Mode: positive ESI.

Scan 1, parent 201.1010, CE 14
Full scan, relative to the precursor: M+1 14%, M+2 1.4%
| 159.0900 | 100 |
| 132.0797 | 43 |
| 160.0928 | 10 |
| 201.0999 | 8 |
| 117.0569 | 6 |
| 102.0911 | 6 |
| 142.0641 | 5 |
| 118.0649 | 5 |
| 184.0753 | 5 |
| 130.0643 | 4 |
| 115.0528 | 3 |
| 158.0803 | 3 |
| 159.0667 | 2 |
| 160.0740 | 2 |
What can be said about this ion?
Ion formula C12H13N2O+; adduct and structure open. (p = 0.99). RT = 3.1 min

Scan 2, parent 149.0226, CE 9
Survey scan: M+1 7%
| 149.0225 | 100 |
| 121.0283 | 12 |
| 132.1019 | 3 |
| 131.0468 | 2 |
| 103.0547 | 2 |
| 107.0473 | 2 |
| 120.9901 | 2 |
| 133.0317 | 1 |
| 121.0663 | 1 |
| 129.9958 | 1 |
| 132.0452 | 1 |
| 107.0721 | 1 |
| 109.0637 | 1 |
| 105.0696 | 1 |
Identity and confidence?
Ion formula C8H5O3+; adduct and structure open. (p = 0.95). RT = 4.1 min

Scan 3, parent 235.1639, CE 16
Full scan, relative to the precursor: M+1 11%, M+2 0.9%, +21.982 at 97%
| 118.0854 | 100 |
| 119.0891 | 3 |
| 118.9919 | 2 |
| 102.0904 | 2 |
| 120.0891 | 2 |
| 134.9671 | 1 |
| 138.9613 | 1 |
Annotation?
Ion formula C10H23N2O4+; adduct and structure open. (p = 0.98). RT = 2.0 min

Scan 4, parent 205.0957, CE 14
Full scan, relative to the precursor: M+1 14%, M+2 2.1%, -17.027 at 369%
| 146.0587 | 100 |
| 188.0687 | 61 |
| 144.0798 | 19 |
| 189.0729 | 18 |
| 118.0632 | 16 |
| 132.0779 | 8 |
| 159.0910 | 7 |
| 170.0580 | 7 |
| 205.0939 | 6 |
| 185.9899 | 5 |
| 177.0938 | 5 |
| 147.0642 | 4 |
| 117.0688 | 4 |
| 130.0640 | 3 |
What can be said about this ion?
[M+H]+, C11H12N2O2, NC(Cc1c[nH]c2ccccc12)C(=O)O, Tryptophan [level 2] The isomer O=C(O)CNCc1c[nH]c2ccccc12 fits about as well. RT = 2.3 min

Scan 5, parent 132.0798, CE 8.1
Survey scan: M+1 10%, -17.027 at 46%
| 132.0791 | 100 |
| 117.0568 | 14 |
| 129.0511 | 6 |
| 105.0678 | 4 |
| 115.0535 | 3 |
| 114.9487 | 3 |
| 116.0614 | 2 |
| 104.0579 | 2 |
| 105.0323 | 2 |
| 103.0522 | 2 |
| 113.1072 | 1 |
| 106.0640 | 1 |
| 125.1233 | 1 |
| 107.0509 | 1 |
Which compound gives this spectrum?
Ion formula C9H10N+; adduct and structure open. May be an in-source fragment. (p = 0.97). RT = 2.3 min

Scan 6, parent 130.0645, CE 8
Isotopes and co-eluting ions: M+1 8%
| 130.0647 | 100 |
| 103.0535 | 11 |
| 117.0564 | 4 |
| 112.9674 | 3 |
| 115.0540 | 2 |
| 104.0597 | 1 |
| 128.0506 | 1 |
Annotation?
Ion C9H8N+, likely [M+H]+ of C9H7N; structure open. (p = 0.96). RT = 2.9 min.
Chance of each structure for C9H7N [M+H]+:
  Isoquinoline, c1ccc2cnccc2c1: 26%
  3-Methyleneindolenine, C=C1C=Nc2ccccc21: 3%
  not listed: 71%

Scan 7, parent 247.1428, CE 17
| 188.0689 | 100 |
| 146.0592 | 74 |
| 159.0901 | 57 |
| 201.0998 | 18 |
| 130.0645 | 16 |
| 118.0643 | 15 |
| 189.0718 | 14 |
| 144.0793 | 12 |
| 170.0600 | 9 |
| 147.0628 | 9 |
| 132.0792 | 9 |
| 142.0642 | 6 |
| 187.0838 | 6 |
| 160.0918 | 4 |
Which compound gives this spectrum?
Ion formula C14H19N2O2+; adduct and structure open. (p = 1.00). RT = 3.2 min

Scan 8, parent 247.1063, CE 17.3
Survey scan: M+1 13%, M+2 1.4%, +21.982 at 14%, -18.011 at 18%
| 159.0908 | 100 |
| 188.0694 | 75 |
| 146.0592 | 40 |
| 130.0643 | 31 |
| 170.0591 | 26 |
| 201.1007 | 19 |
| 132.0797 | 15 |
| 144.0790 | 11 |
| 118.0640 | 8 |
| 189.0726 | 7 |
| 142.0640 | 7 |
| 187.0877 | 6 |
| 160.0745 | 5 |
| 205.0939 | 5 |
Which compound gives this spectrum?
Neutral formula C13H14N2O3 ([M+H]+); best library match N-Acetyltryptophan, SMILES CC(=O)NC(Cc1c[nH]c2ccccc12)C(=O)O. RT = 2.6 min

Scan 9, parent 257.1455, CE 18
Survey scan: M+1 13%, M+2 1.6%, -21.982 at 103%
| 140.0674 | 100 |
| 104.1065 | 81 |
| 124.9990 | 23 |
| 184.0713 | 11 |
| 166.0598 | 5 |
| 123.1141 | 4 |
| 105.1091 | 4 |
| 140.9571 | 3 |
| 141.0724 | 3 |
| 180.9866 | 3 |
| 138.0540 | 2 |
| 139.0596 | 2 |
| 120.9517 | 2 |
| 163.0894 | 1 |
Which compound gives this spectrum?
Ion formula C10H22N2NaO4+; adduct and structure open. Class: Carboxylic acids and derivatives. (p = 0.93). RT = 2.0 min

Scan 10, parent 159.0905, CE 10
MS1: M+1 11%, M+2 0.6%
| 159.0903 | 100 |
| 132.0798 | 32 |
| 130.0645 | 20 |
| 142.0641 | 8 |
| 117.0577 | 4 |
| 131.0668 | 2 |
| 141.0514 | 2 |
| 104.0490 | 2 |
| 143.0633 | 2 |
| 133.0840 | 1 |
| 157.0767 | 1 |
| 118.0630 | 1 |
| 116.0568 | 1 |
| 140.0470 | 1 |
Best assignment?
Ion formula C10H11N2+; adduct and structure open. Class: Indoles and derivatives. May be an in-source fragment. (p = 1.00). RT = 2.3 min

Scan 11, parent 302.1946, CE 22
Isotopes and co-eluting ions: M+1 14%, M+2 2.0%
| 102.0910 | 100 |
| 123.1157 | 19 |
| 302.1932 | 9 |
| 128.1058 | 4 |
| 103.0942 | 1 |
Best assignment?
Ion C15H28NO5+, likely [M+H]+ of C15H27NO5; structure open. (p = 0.99). RT = 3.2 min.
Chance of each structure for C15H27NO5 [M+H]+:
  CC1(C)CC(OC(=O)CCC(=O)O)CC(C)(C)N1CCO: 59%
  CC1(C)CC(O)CC(C)(C)N1CCOC(=O)CCC(=O)O: 5%
  CCON1C(C)(C)CC(OC(=O)CCC(=O)O)CC1(C)C: 4%
  CC(O)N1C(C)(C)CC(OC(=O)CCC(=O)O)CC1(C)C: 3%
  not listed: 29%

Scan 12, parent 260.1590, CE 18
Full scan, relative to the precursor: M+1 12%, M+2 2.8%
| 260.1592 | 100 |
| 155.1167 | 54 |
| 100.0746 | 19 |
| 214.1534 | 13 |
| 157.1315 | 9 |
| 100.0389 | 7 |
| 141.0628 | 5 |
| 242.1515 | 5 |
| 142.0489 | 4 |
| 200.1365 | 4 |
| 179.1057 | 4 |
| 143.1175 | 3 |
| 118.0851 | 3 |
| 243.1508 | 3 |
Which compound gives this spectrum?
Ion formula C11H22N3O4+; adduct and structure open. Class: Carboxylic acids and derivatives. (p = 0.98). RT = 2.4 min

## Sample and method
Species: Homo sapiens
Mass spectrometer: Agilent 6550 QTOF
Material: follicular fluid
Method: RPLC positive mode
Run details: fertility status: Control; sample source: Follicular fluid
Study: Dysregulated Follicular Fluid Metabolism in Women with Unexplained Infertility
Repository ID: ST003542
